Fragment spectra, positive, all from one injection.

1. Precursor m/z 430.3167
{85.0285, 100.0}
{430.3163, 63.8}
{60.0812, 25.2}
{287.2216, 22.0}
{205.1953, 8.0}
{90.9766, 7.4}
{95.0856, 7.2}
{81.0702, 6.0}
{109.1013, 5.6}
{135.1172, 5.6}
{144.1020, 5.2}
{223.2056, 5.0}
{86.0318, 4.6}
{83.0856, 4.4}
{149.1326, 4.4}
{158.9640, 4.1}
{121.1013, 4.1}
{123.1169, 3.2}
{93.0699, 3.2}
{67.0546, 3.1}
[M+H]+ of CAR 16:1;O2, C23H43NO6 (rule-based lipid annotation). The places of the oxygens and of any double bond are not determined. tR 4.2 min.
Annotated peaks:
60.0812 C3H10N+
81.0702 C6H9+
83.0856 C6H11+
85.0285 C4H5O2+
95.0856 C7H11+
109.1013 C8H13+
121.1013 C9H13+
135.1172 C10H15+
144.1020 C7H14NO2+
149.1326 C11H17+
205.1953 C15H25+
223.2056 C15H27O+
287.2216 C16H31O4+
430.3163 precursor

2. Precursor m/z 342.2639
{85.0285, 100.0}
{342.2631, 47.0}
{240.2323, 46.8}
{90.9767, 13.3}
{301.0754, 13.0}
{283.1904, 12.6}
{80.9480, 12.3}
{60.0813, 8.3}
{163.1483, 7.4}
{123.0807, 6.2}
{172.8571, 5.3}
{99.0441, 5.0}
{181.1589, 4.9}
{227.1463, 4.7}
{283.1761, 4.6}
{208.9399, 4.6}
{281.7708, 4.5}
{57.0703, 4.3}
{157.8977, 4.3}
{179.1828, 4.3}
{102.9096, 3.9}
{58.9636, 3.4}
acylcarnitine; CAR 12:1; C19H35NO4; [M+H]+. tR 4.2 min.
Annotated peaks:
57.0703 C4H9+
60.0813 C3H10N+
85.0285 C4H5O2+
99.0441 C5H7O2+
123.0807 C8H11O+
163.1483 C12H19+
181.1589 C12H21O+
240.2323 C15H30NO+
283.1904 C16H27O4+
342.2631 precursor

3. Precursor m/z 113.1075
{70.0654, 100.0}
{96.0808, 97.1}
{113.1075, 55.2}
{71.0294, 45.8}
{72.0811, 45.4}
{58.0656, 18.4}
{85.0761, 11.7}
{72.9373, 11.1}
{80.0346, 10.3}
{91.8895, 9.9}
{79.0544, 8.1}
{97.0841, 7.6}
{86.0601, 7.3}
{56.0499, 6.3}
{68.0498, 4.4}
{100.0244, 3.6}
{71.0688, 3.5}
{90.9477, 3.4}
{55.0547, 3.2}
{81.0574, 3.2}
The ion is C6H13N2+. (p = 1.00). tR 4.2 min.
Annotated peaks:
56.0499 C3H6N+
58.0656 C3H8N+
68.0498 C4H6N+
70.0654 C4H8N+
72.0811 C4H10N+
85.0761 C4H9N2+
96.0808 C6H10N+
113.1075 precursor

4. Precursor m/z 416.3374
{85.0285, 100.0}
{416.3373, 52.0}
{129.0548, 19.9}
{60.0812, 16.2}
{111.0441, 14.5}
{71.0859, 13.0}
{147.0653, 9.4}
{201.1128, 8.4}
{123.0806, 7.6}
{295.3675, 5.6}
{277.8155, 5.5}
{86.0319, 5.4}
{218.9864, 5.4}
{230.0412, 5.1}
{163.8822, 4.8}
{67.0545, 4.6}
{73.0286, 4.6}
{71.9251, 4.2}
Lipid: CAR 16:0;O (C23H45NO5, [M+H]+). Only the carbons, unsaturation and extra oxygens of the chain are known. tR 4.2 min.
Annotated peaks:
60.0812 C3H10N+
67.0545 C5H7+
71.0859 C5H11+
73.0286 C3H5O2+
85.0285 C4H5O2+
111.0441 C6H7O2+
123.0806 C8H11O+
129.0548 C6H9O3+
147.0653 C6H11O4+
201.1128 C10H17O4+
416.3373 precursor

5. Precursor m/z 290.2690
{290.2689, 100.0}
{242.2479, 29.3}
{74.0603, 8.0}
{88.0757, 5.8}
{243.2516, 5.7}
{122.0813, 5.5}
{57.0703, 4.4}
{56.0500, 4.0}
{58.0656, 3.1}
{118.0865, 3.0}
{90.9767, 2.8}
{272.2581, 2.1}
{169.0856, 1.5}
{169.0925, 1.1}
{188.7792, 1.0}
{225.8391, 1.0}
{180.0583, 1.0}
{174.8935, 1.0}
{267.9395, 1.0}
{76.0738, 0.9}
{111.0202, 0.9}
C16H36NO3+; most likely C16H35NO3 as [M+H]+. No structure assigned. Class: Organonitrogen compounds. (p = 0.89). tR 4.3 min.
Possible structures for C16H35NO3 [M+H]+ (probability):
0.49 N,N-bis(2-hydroxyethyl)dodecan-1-amine oxide, CCCCCCCCCCCC[N+]([O-])(CCO)CCO
0.51 other
Annotated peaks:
56.0500 C3H6N+
57.0703 C4H9+
58.0656 C3H8N+
74.0603 C3H8NO+
88.0757 C4H10NO+
118.0865 C5H12NO2+
122.0813 C4H12NO3+
242.2479 C15H32NO+
272.2581 C16H34NO2+
290.2689 precursor

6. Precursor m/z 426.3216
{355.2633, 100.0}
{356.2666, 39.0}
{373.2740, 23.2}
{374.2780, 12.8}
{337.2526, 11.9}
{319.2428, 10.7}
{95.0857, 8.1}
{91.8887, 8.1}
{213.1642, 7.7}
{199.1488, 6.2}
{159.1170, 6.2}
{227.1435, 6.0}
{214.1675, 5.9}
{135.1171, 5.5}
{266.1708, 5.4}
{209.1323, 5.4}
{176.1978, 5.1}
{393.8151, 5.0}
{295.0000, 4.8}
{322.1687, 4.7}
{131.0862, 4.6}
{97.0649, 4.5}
cholic acid, CC(CCC(=O)O)C1CCC2C3C(O)CC4CC(O)CCC4(C)C3CC(O)C12C or a close isomer (C24H40O5, [M+NH4]+). Class: Steroids and steroid derivatives. (p = 0.95). tR 4.3 min.
Possible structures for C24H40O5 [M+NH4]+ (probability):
0.43 cholic acid, CC(CCC(=O)O)C1CCC2C3C(O)CC4CC(O)CCC4(C)C3CC(O)C12C
0.10 Muricholic acid, CC(CCC(=O)O)C1CCC2C3C(O)C(O)C4CC(O)CCC4(C)C3CCC12C
0.07 CC(CCC(=O)O)C1C(O)CC2C3C(O)CC4CCCCC4(C)C3CC(O)C21C
0.05 CC(CCC(=O)O)C1CC(O)C2C3CCC4CC(O)CCC4(C)C3C(O)CC12C
0.04 1,3,12-Trihydroxycholan-24-oic acid, CC(CCC(=O)O)C1CCC2C3CCC4CC(O)CC(O)C4(C)C3CC(O)C12C
0.31 other
Annotated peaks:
95.0857 C7H11+
97.0649 C6H9O+
131.0862 C10H11+
135.1171 C10H15+
159.1170 C12H15+
199.1488 C15H19+
209.1323 C16H17+
213.1642 C16H21+
227.1435 C16H19O+
337.2526 C24H33O+
355.2633 C24H35O2+
373.2740 C24H37O3+

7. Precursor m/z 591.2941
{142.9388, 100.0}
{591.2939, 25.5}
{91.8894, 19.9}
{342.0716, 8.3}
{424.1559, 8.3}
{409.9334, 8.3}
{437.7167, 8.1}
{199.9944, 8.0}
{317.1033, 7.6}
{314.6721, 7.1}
No annotation. tR 4.3 min.

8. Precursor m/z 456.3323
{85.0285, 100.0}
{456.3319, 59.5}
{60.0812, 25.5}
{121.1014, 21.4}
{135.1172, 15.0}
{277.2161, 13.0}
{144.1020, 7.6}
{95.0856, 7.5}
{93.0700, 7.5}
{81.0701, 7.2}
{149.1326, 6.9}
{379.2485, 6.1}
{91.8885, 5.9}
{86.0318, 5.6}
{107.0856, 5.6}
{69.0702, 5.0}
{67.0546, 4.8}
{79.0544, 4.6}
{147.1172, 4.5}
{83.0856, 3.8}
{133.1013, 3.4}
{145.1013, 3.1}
Lipid: CAR 18:2;O2 (C25H45NO6, [M+H]+). tR 4.4 min.
Annotated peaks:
60.0812 C3H10N+
67.0546 C5H7+
69.0702 C5H9+
79.0544 C6H7+
81.0701 C6H9+
85.0285 C4H5O2+
93.0700 C7H9+
95.0856 C7H11+
107.0856 C8H11+
121.1014 C9H13+
135.1172 C10H15+
144.1020 C7H14NO2+
147.1172 C11H15+
149.1326 C11H17+
277.2161 C18H29O2+
379.2485 C22H35O5+
456.3319 precursor

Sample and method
Organism or sample type: Mus musculus
MS platform: Q Exactive
Preparation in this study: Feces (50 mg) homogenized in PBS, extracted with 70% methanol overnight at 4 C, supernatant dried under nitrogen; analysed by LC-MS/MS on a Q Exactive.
Material: feces
Treatment: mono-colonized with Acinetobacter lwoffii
Study: Mono-Colonized GF Reporter Mice
